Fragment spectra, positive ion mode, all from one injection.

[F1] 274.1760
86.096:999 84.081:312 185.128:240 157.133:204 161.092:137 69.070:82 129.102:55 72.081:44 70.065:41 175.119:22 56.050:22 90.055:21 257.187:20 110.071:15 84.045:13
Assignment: Ion C12H24N3O4+, likely [M+H]+ of C12H23N3O4; structure open. Likely class: Polypeptides. Confidence 0.98. RT 1.4 min.
Possible structures for C12H23N3O4 [M+H]+ (probability): 15% Ile-Ala-Ala, CCC(C)C(N)C(=O)NC(C)C(=O)NC(C)C(=O)O; 11% Leu-Ala-Ala, CC(C)CC(N)C(=O)NC(C)C(=O)NC(C)C(=O)O; 74% other
Assigned peaks: 69.070 = C5H9+; 70.065 = C4H8N+; 72.081 = C4H10N+; 84.081 = C5H10N+ (loss of C7H14N2O4); 86.096 = C5H12N+ (loss of C7H12N2O4); 129.102 = C6H13N2O+ (loss of C6H11NO3); 157.133 = C8H17N2O+ (loss of C4H7NO3); 161.092 = C6H13N2O3+ (loss of C6H11NO); 185.128 = C9H17N2O2+ (loss of C3H7NO2)

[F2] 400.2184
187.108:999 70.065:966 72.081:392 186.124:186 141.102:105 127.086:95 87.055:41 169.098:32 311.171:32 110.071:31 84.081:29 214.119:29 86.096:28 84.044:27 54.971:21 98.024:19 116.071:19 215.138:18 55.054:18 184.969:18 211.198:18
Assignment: Ion C17H30N5O6+, likely [M+H]+ of C17H29N5O6; structure open. Confidence 1.00. RT 1.4 min.
Possible structures for C17H29N5O6 [M+H]+ (probability): 18% CC(NC(=O)C1CCCN1C(=O)C(NC(=O)C(N)CC(N)=O)C(C)C)C(=O)O (in silico); 82% other
Assigned peaks: 70.065 = C4H8N+; 72.081 = C4H10N+; 87.055 = C3H7N2O+; 127.086 = C6H11N2O+; 141.102 = C7H13N2O+; 186.124 = C8H16N3O2+; 187.108 = C8H15N2O3+

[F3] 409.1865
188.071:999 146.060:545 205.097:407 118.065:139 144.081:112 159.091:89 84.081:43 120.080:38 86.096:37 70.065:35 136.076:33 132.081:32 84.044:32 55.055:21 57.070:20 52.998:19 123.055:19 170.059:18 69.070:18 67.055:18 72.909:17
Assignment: Ion formula C22H25N4O4+; adduct and structure open. Confidence 1.00. RT 1.4 min.
Possible structures for C11H12N2O2 [2M+H]+ (probability): 30% Tryptophan, NC(Cc1c[nH]c2ccccc12)C(=O)O; 70% other
Assigned peaks: 84.081 = C5H10N+; 118.065 = C8H8N+; 144.081 = C10H10N+; 146.060 = C9H8NO+; 159.091 = C10H11N2+; 188.071 = C11H10NO2+; 205.097 = C11H13N2O2+

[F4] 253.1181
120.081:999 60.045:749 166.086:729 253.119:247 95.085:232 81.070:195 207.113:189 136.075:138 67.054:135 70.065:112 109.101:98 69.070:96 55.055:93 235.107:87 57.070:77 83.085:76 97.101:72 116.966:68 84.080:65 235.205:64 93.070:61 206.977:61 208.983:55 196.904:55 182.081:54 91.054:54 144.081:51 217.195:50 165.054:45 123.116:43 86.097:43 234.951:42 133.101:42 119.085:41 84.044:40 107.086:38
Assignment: Tentative: Ser-phe (C12H16N2O4, [M+H]+), NC(CO)C(=O)NC(Cc1ccccc1)C(=O)O, or a close isomer. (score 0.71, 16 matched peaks). RT 1.4 min.
Assigned peaks: 57.070 = C4H9+ (loss of C8H8N2O4); 60.045 = C2H6NO+ (loss of C10H11NO3); 69.070 = C5H9+ (loss of C7H8N2O4); 70.065 = C4H8N+ (loss of C8H9NO4); 81.070 = C6H9+ (loss of C6H8N2O4); 83.085 = C6H11+ (loss of C6H6N2O4); 84.044 = C4H6NO+ (loss of C8H11NO3); 84.080 = C5H10N+ (loss of C7H7NO4); 86.097 = C5H12N+ (loss of C7H5NO4); 95.085 = C7H11+ (loss of C5H6N2O4); 120.081 = C8H10N+ (loss of C4H7NO4); 136.075 = C8H10NO+ (loss of C4H7NO3); 144.081 = C10H10N+ (loss of C2H7NO4); 166.086 = C9H12NO2+ (loss of C3H5NO2); 207.113 = C11H15N2O2+ (loss of CH2O2); 235.107 = C12H15N2O3+ (loss of H2O); 253.119 = C12H17N2O4+ precursor

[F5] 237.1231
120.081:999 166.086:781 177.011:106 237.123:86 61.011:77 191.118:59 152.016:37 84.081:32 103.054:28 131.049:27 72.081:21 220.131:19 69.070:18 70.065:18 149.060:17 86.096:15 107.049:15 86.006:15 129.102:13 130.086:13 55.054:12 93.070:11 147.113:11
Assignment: Ion C12H17N2O3+, likely [M+H]+ of C12H16N2O3; structure open. Likely class: Carboxylic acids and derivatives. Confidence 0.98. RT 1.5 min.
Possible structures for C12H16N2O3 [M+H]+ (probability): 30% Ala-phe, CC(N)C(=O)NC(Cc1ccccc1)C(=O)O; 70% other
Assigned peaks: 120.081 = C8H10N+ (loss of C4H7NO3); 166.086 = C9H12NO2+ (loss of C3H5NO); 191.118 = C11H15N2O+ (loss of CH2O2); 237.123 = C12H17N2O3+ precursor

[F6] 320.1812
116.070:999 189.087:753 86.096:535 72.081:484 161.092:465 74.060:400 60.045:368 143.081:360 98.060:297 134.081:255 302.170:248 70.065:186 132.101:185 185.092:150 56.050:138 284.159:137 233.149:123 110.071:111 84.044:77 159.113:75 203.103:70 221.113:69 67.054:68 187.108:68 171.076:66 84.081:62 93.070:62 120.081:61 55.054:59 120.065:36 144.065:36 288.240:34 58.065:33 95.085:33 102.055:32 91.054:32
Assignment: Ion C13H26N3O6+, likely [M+H]+ of C13H25N3O6; structure open. Confidence 0.97. RT 1.5 min.
Assigned peaks: 55.054 = C4H7+; 56.050 = C3H6N+; 60.045 = C2H6NO+; 67.054 = C5H7+; 70.065 = C4H8N+; 72.081 = C4H10N+; 74.060 = C3H8NO+; 84.044 = C4H6NO+; 84.081 = C5H10N+; 86.096 = C5H12N+; 93.070 = C7H9+; 98.060 = C5H8NO+; 110.071 = C5H8N3+; 116.070 = C5H10NO2+; 120.081 = C8H10N+; 132.101 = C6H14NO2+ (loss of C7H12N2O4); 134.081 = C5H12NO3+ (loss of C8H14N2O3); 143.081 = C6H11N2O2+ (loss of C7H15NO4); 159.113 = C7H15N2O2+ (loss of C6H11NO4); 161.092 = C6H13N2O3+ (loss of C7H13NO3); 171.076 = C7H11N2O3+ (loss of C6H15NO3); 185.092 = C8H13N2O3+ (loss of C5H13NO3); 187.108 = C8H15N2O3+ (loss of C5H11NO3); 189.087 = C7H13N2O4+ (loss of C6H13NO2); 203.103 = C8H15N2O4+ (loss of C5H11NO2); 221.113 = C8H17N2O5+ (loss of C5H9NO); 233.149 = C10H21N2O4+ (loss of C3H5NO2); 302.170 = C13H24N3O5+ (loss of H2O)

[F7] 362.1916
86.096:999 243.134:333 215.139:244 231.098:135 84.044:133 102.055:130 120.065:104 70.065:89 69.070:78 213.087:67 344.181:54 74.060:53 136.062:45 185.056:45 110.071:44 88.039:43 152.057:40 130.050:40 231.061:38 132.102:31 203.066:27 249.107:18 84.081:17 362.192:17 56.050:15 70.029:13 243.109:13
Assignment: Ion C15H28N3O7+, likely [M+H]+ of C15H27N3O7; structure open. Confidence 0.99. RT 1.5 min.
Possible structures for C15H27N3O7 [M+H]+ (probability): 25% Ile-Glu-Thr, CCC(C)C(N)C(=O)NC(CCC(=O)O)C(=O)NC(C(=O)O)C(C)O; 5% Leu-Glu-Thr, CC(C)CC(N)C(=O)NC(CCC(=O)O)C(=O)NC(C(=O)O)C(C)O; 70% other
Assigned peaks: 69.070 = C5H9+; 70.065 = C4H8N+; 74.060 = C3H8NO+; 84.044 = C4H6NO+; 86.096 = C5H12N+; 88.039 = C3H6NO2+; 102.055 = C4H8NO2+; 110.071 = C5H8N3+; 120.065 = C4H10NO3+; 185.056 = C7H9N2O4+ (loss of C8H19NO3); 213.087 = C9H13N2O4+ (loss of C6H15NO3); 215.139 = C10H19N2O3+ (loss of C5H9NO4); 231.098 = C9H15N2O5+ (loss of C6H13NO2); 243.134 = C11H19N2O4+ (loss of C4H9NO3); 344.181 = C15H26N3O6+ (loss of H2O); 362.192 = C15H28N3O7+ precursor

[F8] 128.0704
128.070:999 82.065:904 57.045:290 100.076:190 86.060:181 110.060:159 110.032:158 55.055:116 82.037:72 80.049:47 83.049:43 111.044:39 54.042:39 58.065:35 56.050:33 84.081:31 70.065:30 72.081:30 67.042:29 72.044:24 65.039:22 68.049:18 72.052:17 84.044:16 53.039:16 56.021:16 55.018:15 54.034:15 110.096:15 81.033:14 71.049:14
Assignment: Ion formula C6H10NO2+; adduct and structure open. Confidence 1.00. RT 1.6 min.
Assigned peaks: 55.055 = C4H7+ (loss of C2H3NO2); 80.049 = C5H6N+ (loss of CH4O2); 82.065 = C5H8N+ (loss of CH2O2); 83.049 = C5H7O+ (loss of CH3NO); 86.060 = C4H8NO+ (loss of C2H2O); 100.076 = C5H10NO+ (loss of CO); 110.060 = C6H8NO+ (loss of H2O); 111.044 = C6H7O2+ (loss of NH3); 128.070 = C6H10NO2+ precursor

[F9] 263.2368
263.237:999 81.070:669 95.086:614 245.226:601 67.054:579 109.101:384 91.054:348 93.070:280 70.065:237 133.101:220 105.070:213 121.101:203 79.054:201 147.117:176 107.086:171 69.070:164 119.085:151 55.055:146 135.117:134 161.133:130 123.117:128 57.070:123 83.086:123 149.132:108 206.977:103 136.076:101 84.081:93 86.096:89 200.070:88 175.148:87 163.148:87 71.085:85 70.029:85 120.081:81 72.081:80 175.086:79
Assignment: 2,4,6-Tri-tert-butylphenol, C18H30O, [M+H]+, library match (level 2). SMILES c1(C(C)(C)C)cc(C(C)(C)C)c(O)c(C(C)(C)C)c1. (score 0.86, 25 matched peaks). RT 1.6 min.
Assigned peaks: 55.055 = C4H7+; 57.070 = C4H9+; 67.054 = C5H7+ (loss of C13H24O); 69.070 = C5H9+ (loss of C13H22O); 79.054 = C6H7+ (loss of C12H24O); 81.070 = C6H9+ (loss of C12H22O); 83.086 = C6H11+ (loss of C12H20O); 91.054 = C7H7+ (loss of C11H24O); 93.070 = C7H9+ (loss of C11H22O); 95.086 = C7H11+ (loss of C11H20O); 105.070 = C8H9+ (loss of C10H22O); 107.086 = C8H11+ (loss of C10H20O); 109.101 = C8H13+ (loss of C10H18O); 119.085 = C9H11+ (loss of C9H20O); 121.101 = C9H13+ (loss of C9H18O); 123.117 = C9H15+ (loss of C9H16O); 133.101 = C10H13+ (loss of C8H18O); 135.117 = C10H15+ (loss of C8H16O); 147.117 = C11H15+ (loss of C7H16O); 149.132 = C11H17+ (loss of C7H14O); 161.133 = C12H17+ (loss of C6H14O); 163.148 = C12H19+ (loss of C6H12O); 175.148 = C13H19+ (loss of C5H12O); 245.226 = C18H29+ (loss of H2O); 263.237 = C18H31O+ precursor

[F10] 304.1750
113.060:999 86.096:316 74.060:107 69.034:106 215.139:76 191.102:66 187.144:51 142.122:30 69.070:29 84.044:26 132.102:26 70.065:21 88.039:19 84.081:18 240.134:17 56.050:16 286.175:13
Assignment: Ion formula C14H26NO6+; adduct and structure open. Confidence 0.98. RT 1.6 min.
Assigned peaks: 69.034 = C4H5O+; 113.060 = C6H9O2+ (loss of C8H17NO4)

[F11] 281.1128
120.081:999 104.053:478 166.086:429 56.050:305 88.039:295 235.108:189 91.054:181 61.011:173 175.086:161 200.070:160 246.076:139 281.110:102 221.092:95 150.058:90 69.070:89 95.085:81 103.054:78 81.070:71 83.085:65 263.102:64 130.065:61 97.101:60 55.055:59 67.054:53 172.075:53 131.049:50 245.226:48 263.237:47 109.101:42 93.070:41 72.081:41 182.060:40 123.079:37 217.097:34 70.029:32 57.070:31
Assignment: [M+H]+ of C13H16N2O5: Asp-Phe, NC(CC(=O)O)C(=O)NC(Cc1ccccc1)C(=O)O, or an isomer much like it. Likely class: Carboxylic acids and derivatives. Confidence 0.99. RT 1.7 min.
Possible structures for C13H16N2O5 [M+H]+ (probability): 99% Asp-Phe, NC(CC(=O)O)C(=O)NC(Cc1ccccc1)C(=O)O; 1% other
Assigned peaks: 55.055 = C4H7+; 56.050 = C3H6N+; 67.054 = C5H7+; 69.070 = C5H9+; 72.081 = C4H10N+; 81.070 = C6H9+; 83.085 = C6H11+ (loss of C7H6N2O5); 88.039 = C3H6NO2+ (loss of C10H11NO3); 91.054 = C7H7+ (loss of C6H10N2O5); 93.070 = C7H9+ (loss of C6H8N2O5); 95.085 = C7H11+ (loss of C6H6N2O5); 97.101 = C7H13+ (loss of C6H4N2O5); 103.054 = C8H7+ (loss of C5H10N2O5); 109.101 = C8H13+ (loss of C5H4N2O5); 120.081 = C8H10N+ (loss of C5H7NO5); 130.065 = C9H8N+ (loss of C4H9NO5); 131.049 = C9H7O+ (loss of C4H10N2O4); 166.086 = C9H12NO2+ (loss of C4H5NO3); 172.075 = C11H10NO+ (loss of C2H7NO4); 175.086 = C10H11N2O+ (loss of C3H6O4); 200.070 = C12H10NO2+ (loss of CH7NO3); 221.092 = C11H13N2O3+ (loss of C2H4O2); 235.108 = C12H15N2O3+ (loss of CH2O2); 246.076 = C13H12NO4+ (loss of H2O + NH3); 263.102 = C13H15N2O4+ (loss of H2O); 281.110 = C13H17N2O5+ precursor

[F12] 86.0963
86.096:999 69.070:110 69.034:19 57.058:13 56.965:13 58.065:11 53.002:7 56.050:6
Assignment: Ion formula C5H12N+; adduct and structure open. May be an in-source fragment. Confidence 1.00. RT 1.7 min.
Assigned peaks: 56.050 = C3H6N+ (loss of C2H6); 58.065 = C3H8N+ (loss of C2H4); 69.070 = C5H9+ (loss of NH3); 86.096 = C5H12N+ precursor

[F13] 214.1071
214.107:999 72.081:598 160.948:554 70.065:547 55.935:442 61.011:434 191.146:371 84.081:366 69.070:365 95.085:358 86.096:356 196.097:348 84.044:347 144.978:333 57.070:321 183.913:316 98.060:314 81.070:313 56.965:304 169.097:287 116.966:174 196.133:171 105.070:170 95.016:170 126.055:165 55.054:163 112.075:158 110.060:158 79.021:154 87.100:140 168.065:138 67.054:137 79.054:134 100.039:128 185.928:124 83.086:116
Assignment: Ion formula C10H16NO4+; adduct and structure open. Confidence 0.99. RT 1.7 min.
Assigned peaks: 55.054 = C4H7+ (loss of C6H9NO4); 57.070 = C4H9+ (loss of C6H7NO4); 67.054 = C5H7+ (loss of C5H9NO4); 69.070 = C5H9+ (loss of C5H7NO4); 70.065 = C4H8N+ (loss of C6H8O4); 72.081 = C4H10N+ (loss of C6H6O4); 79.054 = C6H7+ (loss of C4H9NO4); 81.070 = C6H9+ (loss of C4H7NO4); 83.086 = C6H11+ (loss of C4H5NO4); 84.044 = C4H6NO+ (loss of C6H10O3); 84.081 = C5H10N+ (loss of C5H6O4); 86.096 = C5H12N+ (loss of C5H4O4); 95.085 = C7H11+ (loss of C3H5NO4); 98.060 = C5H8NO+ (loss of C5H8O3); 100.039 = C4H6NO2+ (loss of C6H10O2); 105.070 = C8H9+ (loss of C2H7NO4); 110.060 = C6H8NO+ (loss of C4H8O3); 112.075 = C6H10NO+ (loss of C4H6O3); 126.055 = C6H8NO2+ (loss of C4H8O2); 168.065 = C8H10NO3+ (loss of C2H6O); 196.097 = C10H14NO3+ (loss of H2O); 214.107 = C10H16NO4+ precursor

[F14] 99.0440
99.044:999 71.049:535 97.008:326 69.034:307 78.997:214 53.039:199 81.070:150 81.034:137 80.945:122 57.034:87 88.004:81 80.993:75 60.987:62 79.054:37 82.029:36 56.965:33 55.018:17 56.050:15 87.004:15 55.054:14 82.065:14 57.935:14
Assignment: Ion formula C5H7O2+; adduct and structure open. Confidence 1.00. RT 1.7 min.
Possible structures for C5H6O2 [M+H]+ (probability): 15% Furfuryl alcohol, OCc1ccco1; 6% 2-oxopent-3-enal, CC=CC(=O)C=O; 3% 2H-pyran-5-one, O=C1C=CCOC1; 76% other
Assigned peaks: 53.039 = C4H5+ (loss of CH2O2); 57.034 = C3H5O+ (loss of C2H2O); 69.034 = C4H5O+ (loss of CH2O); 71.049 = C4H7O+ (loss of CO); 81.034 = C5H5O+ (loss of H2O); 99.044 = C5H7O2+ precursor

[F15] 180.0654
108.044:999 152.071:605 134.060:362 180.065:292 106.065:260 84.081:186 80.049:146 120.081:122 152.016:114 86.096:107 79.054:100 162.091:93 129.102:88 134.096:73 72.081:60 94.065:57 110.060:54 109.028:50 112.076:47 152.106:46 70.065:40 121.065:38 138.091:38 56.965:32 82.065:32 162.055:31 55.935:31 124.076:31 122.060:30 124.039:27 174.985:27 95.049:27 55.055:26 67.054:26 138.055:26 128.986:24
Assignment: Ion formula C9H10NO3+; adduct and structure open. Confidence 1.00. RT 1.7 min.
Possible structures (probability): 4% alapyridaine, CC(C(=O)[O-])[n+]1cc(O)ccc1CO as [M+H-H2O]+; 4% 2-[2-formyl-5-(hydroxymethyl)pyrrol-1-yl]propanoic acid, CC(C(=O)O)n1c(C=O)ccc1CO as [M+H-H2O]+ (in silico); 3% CC1C(=O)OCc2ccc(C=O)n21 as [M+H]+; 89% other
Assigned peaks: 79.054 = C6H7+ (loss of C3H3NO3); 80.049 = C5H6N+ (loss of C4H4O3); 94.065 = C6H8N+ (loss of C3H2O3); 106.065 = C7H8N+ (loss of C2H2O3); 108.044 = C6H6NO+ (loss of C3H4O2); 109.028 = C6H5O2+ (loss of C3H5NO); 110.060 = C6H8NO+ (loss of C3H2O2); 134.060 = C8H8NO+ (loss of CH2O2); 152.071 = C8H10NO2+ (loss of CO); 180.065 = C9H10NO3+ precursor

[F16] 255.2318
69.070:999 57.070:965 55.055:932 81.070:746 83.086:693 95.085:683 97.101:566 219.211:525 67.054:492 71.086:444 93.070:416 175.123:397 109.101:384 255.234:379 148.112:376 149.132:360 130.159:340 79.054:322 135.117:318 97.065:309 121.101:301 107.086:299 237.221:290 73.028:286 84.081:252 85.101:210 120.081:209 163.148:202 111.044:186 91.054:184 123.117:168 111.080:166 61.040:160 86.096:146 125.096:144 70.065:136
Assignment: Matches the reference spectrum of 16-hydroxypalmitic acid. Formula C16H32O3, ion [M+H-H2O]+, structure O=C(O)CCCCCCCCCCCCCCCO. The spectrum does not place double bonds or branches. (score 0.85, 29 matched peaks). RT 1.8 min.
Assigned peaks: 55.055 = C4H7+; 57.070 = C4H9+ (loss of C12H22O2); 67.054 = C5H7+ (loss of C11H24O2); 69.070 = C5H9+ (loss of C11H22O2); 71.086 = C5H11+ (loss of C11H20O2); 79.054 = C6H7+ (loss of C10H24O2); 81.070 = C6H9+ (loss of C10H22O2); 83.086 = C6H11+ (loss of C10H20O2); 85.101 = C6H13+ (loss of C10H18O2); 91.054 = C7H7+ (loss of C9H24O2); 93.070 = C7H9+ (loss of C9H22O2); 95.085 = C7H11+ (loss of C9H20O2); 97.065 = C6H9O+ (loss of C10H22O); 97.101 = C7H13+ (loss of C9H18O2); 107.086 = C8H11+ (loss of C8H20O2); 109.101 = C8H13+ (loss of C8H18O2); 111.080 = C7H11O+ (loss of C9H20O); 121.101 = C9H13+ (loss of C7H18O2); 123.117 = C9H15+ (loss of C7H16O2); 125.096 = C8H13O+ (loss of C8H18O); 135.117 = C10H15+ (loss of C6H16O2); 219.211 = C16H27+ (loss of 2 H2O); 237.221 = C16H29O+ (loss of H2O); 255.234 = C16H31O2+ precursor

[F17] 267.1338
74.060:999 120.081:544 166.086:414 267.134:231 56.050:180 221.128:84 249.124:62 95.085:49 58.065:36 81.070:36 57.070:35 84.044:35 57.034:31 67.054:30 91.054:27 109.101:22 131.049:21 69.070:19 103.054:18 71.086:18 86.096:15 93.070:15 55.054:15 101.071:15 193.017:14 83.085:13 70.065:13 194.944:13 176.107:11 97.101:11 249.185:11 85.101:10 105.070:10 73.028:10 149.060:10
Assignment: H-Thr-Phe-OH, C13H18N2O4, [M+H]+, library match (level 2). SMILES CC(O)C(N)C(=O)NC(Cc1ccccc1)C(=O)O. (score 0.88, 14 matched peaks). RT 1.8 min.
Assigned peaks: 56.050 = C3H6N+; 57.034 = C3H5O+; 58.065 = C3H8N+; 70.065 = C4H8N+ (loss of C9H11NO4); 73.028 = C3H5O2+ (loss of C10H14N2O2); 74.060 = C3H8NO+ (loss of C10H11NO3); 84.044 = C4H6NO+ (loss of C9H13NO3); 86.096 = C5H12N+ (loss of C8H7NO4); 91.054 = C7H7+ benzyl/tropylium; 101.071 = C4H9N2O+ (loss of C9H10O3); 120.081 = C8H10N+ phenylalanine immonium; 131.049 = C9H7O+ (loss of C4H12N2O3); 149.060 = C9H9O2+ (piece *C(Cc1ccccc1)C(=O)O); 166.086 = C9H12NO2+ (piece *NC(Cc1ccccc1)C(=O)O); 176.107 = C11H14NO+ (loss of C2H5NO3); 221.128 = C12H17N2O2+ (loss of CH2O2); 249.124 = C13H17N2O3+ (loss of H2O); 267.134 = C13H19N2O4+ precursor

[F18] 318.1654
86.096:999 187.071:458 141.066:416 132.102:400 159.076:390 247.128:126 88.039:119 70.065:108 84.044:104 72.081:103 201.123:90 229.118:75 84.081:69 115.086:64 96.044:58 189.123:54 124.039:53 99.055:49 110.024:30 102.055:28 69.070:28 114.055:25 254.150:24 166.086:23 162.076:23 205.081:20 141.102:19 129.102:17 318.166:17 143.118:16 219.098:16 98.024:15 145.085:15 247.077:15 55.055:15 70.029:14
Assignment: Ion C13H24N3O6+, likely [M+H]+ of C13H23N3O6; structure open. Confidence 0.99. RT 1.9 min.
Possible structures for C13H23N3O6 [M+H]+ (probability): 9% Glu-Gly-Ile, CCC(C)C(NC(=O)CNC(=O)C(N)CCC(=O)O)C(=O)O; 4% Glu-Gly-Leu, CC(C)CC(NC(=O)CNC(=O)C(N)CCC(=O)O)C(=O)O; 4% Gly-Glu-Ile, CCC(C)C(NC(=O)C(CCC(=O)O)NC(=O)CN)C(=O)O; 3% Gly-Glu-Leu, CC(C)CC(NC(=O)C(CCC(=O)O)NC(=O)CN)C(=O)O; 80% other
Assigned peaks: 70.065 = C4H8N+; 72.081 = C4H10N+; 84.044 = C4H6NO+; 84.081 = C5H10N+; 86.096 = C5H12N+; 88.039 = C3H6NO2+; 96.044 = C5H6NO+; 99.055 = C4H7N2O+; 115.086 = C5H11N2O+; 124.039 = C6H6NO2+ (loss of C7H18N2O4); 132.102 = C6H14NO2+ (loss of C7H10N2O4); 141.066 = C6H9N2O2+ (loss of C7H15NO4); 159.076 = C6H11N2O3+ (loss of C7H13NO3); 187.071 = C7H11N2O4+ (loss of C6H13NO2); 189.123 = C8H17N2O3+ (loss of C5H7NO3); 201.123 = C9H17N2O3+ (loss of C4H7NO3); 229.118 = C10H17N2O4+ (loss of C3H7NO2); 247.128 = C10H19N2O5+ (loss of C3H5NO); 318.166 = C13H24N3O6+ precursor

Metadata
Acquired on: Q Exactive
Sample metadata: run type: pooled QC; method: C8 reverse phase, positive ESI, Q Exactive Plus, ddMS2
Data set: Mice GIMap Stomach Positive
MassIVE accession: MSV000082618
